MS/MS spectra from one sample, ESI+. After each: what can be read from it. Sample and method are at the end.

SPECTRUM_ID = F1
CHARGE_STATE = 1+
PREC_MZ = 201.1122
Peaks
* 81.0705 (7%) "C6H9+"
* 93.0704 (6%) "C7H9+"
* 95.0861 (12%) "C7H11+"
* 97.0653 (7%) "C6H9O+"
* 99.0445 (100%) "C5H7O2+"
* 109.1015 (7%) "C8H13+ (loss of C2H4O4)"
* 119.0858 (8%) "C9H11+ (loss of CH6O4)"
* 123.0807 (15%) "C8H11O+ (loss of C2H6O3)"
* 125.0599 (14%) "C7H9O2+ (loss of C3H8O2)"
* 127.0755 (20%) "C7H11O2+ (loss of C3H6O2)"
* 128.9509 (4%)
* 137.0962 (23%) "C9H13O+ (loss of CH2O2 + H2O)"
* 141.0911 (14%) "C8H13O2+ (loss of C2H4O2)"
* 147.0806 (8%) "C10H11O+ (loss of 3 H2O)"
* 155.1067 (28%) "C9H15O2+ (loss of CH2O2)"
* 165.0911 (31%) "C10H13O2+ (loss of 2 H2O)"
* 183.1017 (54%) "C10H15O3+ (loss of H2O)"
Interpretation: Composition C10H17O4+; not identified further. Retention 2.8 min.

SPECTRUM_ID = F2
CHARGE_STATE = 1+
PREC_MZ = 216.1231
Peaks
* 95.0496 (14%) "C6H7O+"
* 99.0445 (8%) "C5H7O2+"
* 111.0808 (4%) "C7H11O+"
* 135.0805 (11%) "C9H11O+ (loss of CH7NO3)"
* 139.0754 (8%) "C8H11O2+ (loss of C2H7NO2)"
* 153.0910 (5%) "C9H13O2+ (loss of CH5NO2)"
* 163.0754 (15%) "C10H11O2+ (loss of 2 H2O + NH3)"
* 181.0859 (100%) "C10H13O3+ (loss of H2O + NH3)"
* 199.0965 (20%) "C10H15O4+ (loss of NH3)"
Interpretation: Composition C10H18NO4+; not identified further. Retention 3.1 min.

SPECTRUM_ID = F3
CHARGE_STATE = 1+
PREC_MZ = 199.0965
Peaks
* 79.0550 (4%) "C6H7+"
* 91.0548 (16%) "C7H7+"
* 92.0581 (13%)
* 93.0704 (16%)
* 95.0496 (100%) "C6H7O+"
* 97.0652 (14%)
* 99.0445 (37%)
* 107.0859 (9%) "C8H11+ (loss of C2H4O4)"
* 111.0807 (18%) "C7H11O+ (loss of C3H4O3)"
* 117.0703 (6%) "C9H9+ (loss of CH6O4)"
* 121.0651 (11%) "C8H9O+ (loss of C2H6O3)"
* 135.0805 (49%) "C9H11O+ (loss of CH2O2 + H2O)"
* 139.0753 (18%) "C8H11O2+ (loss of C2H4O2)"
* 153.0910 (20%) "C9H13O2+ (loss of CH2O2)"
* 163.0753 (47%) "C10H11O2+ (loss of 2 H2O)"
* 181.0859 (95%) "C10H13O3+ (loss of H2O)"
Interpretation: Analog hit: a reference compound | CC=CC(CC(=O)O)CC(=O)O | [M+H]+ | delta +26.0157 | +C2H2. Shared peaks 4, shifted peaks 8. That gives C10H14O4 ([M+H]+). The scaffold is a hypothesis. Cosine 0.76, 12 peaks. May be an in-source fragment of F2. Retention 3.1 min.

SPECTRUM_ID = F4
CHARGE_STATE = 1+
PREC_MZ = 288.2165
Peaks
* 107.0860 (12%) "C8H11+"
* 119.0859 (11%) "C9H11+"
* 133.1014 (27%) "C10H13+"
* 147.1169 (9%) "C11H15+"
* 159.1173 (19%) "C12H15+"
* 161.0965 (23%)
* 163.1121 (10%)
* 171.1170 (10%) "C13H15+"
* 173.1328 (20%) "C13H17+"
* 175.1490 (13%) "C13H19+"
* 189.1642 (23%) "C14H21+ (loss of CH9NO4)"
* 193.0862 (36%)
* 199.1487 (40%) "C15H19+ (loss of H11NO4)"
* 205.1595 (13%) "C14H21O+ (loss of CH9NO3)"
* 217.1588 (100%) "C15H21O+ (loss of H9NO3)"
* 235.0961 (27%)
* 235.1695 (29%) "C15H23O2+ (loss of 2 H2O + NH3)"
* 253.1073 (71%)
* 253.1803 (20%) "C15H25O3+ (loss of H2O + NH3)"
* 270.2062 (54%) "C15H28NO3+ (loss of H2O)"
* 271.1174 (41%)
* 288.2170 (31%) "C15H30NO4+ (precursor)"
Interpretation: Composition C15H30NO4+; not identified further. Retention 3.2 min.

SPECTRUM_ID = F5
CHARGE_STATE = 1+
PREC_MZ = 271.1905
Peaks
* 83.0498 (7%) "C5H7O+"
* 95.0497 (7%) "C6H7O+"
* 95.0861 (14%) "C7H11+"
* 107.0861 (7%) "C8H11+"
* 109.1016 (13%) "C8H13+"
* 113.0600 (9%) "C6H9O2+"
* 123.0808 (10%) "C8H11O+"
* 125.1326 (7%) "C9H17+"
* 133.1013 (11%) "C10H13+"
* 137.0962 (11%) "C9H13O+"
* 151.1118 (19%) "C10H15O+"
* 153.1274 (8%) "C10H17O+"
* 159.1170 (6%) "C12H15+"
* 163.1117 (12%)
* 165.0911 (15%)
* 175.1483 (7%) "C13H19+ (loss of C2H8O4)"
* 179.1068 (8%)
* 189.1642 (8%) "C14H21+ (loss of CH6O4)"
* 217.1588 (13%) "C15H21O+ (loss of 3 H2O)"
* 235.1694 (26%) "C15H23O2+ (loss of 2 H2O)"
* 253.1799 (100%) "C15H25O3+ (loss of H2O)"
* 271.1905 (12%) "C15H27O4+ (precursor)"
Interpretation: C15H27O4+; most likely C15H26O4 as [M+H]+. No structure assigned. Retention 3.3 min.

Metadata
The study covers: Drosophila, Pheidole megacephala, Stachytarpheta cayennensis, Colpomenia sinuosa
Mass spectrometer: Q Exactive
Extract: methanol-water (7:3)
Method: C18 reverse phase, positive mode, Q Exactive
Latitude and longitude as deposited: 21.62 N, 158.01 W
Data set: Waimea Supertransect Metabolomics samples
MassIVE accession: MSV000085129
